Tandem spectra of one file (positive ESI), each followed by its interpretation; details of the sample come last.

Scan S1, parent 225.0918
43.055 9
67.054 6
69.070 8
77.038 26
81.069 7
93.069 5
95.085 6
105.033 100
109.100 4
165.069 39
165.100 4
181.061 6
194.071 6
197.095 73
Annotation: Composition C15H13O2+; not identified further. (p = 1.00).
Assigned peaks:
  43.055: C3H7+
  67.054: C5H7+
  77.038: C6H5+
  93.069: C7H9+
  105.033: C7H5O+
  165.069: C13H9+ (C2H4O2 lost)
  197.095: C14H13O+ (CO lost)

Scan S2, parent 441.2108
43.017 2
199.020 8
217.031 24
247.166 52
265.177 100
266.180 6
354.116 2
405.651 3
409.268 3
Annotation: C20H34NaO9+; most likely C20H34O9 as [M+Na]+. No structure assigned. (p = 0.94).
Assigned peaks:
  199.020: C6H8NaO6+
  217.031: C6H10NaO7+
  247.166: C14H24NaO2+
  265.177: C14H26NaO3+

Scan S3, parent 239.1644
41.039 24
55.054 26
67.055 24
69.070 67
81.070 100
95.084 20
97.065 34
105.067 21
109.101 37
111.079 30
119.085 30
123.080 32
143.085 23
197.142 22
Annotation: Composition C14H23O3+; not identified further. (p = 0.94).
Assigned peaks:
  41.039: C3H5+
  55.054: C4H7+
  67.055: C5H7+
  69.070: C5H9+
  81.070: C6H9+
  95.084: C7H11+
  97.065: C6H9O+
  109.101: C8H13+
  119.085: C9H11+
  123.080: C8H11O+
  143.085: C11H11+ (C3H12O3 lost)

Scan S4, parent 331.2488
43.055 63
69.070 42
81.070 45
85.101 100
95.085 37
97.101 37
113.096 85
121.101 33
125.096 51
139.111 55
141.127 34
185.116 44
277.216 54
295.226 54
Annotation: C18H35O5+; most likely C18H34O5 as [M+H]+. No structure assigned. (p = 0.96).
Assigned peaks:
  43.055: C3H7+
  69.070: C5H9+
  81.070: C6H9+
  85.101: C6H13+
  95.085: C7H11+
  97.101: C7H13+
  113.096: C7H13O+
  121.101: C9H13+
  125.096: C8H13O+
  139.111: C9H15O+
  141.127: C9H17O+
  185.116: C10H17O3+
  277.216: C18H29O2+ (3 H2O lost)
  295.226: C18H31O3+ (2 H2O lost)

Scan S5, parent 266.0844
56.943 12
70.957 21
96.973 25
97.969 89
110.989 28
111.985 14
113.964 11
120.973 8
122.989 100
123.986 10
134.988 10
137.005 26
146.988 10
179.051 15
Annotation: No confident match or formula.

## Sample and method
Organism or sample type: Homo sapiens
MS platform: 6545 Q-TOF LC/MS
Dose: 50 uL injection
Dataset: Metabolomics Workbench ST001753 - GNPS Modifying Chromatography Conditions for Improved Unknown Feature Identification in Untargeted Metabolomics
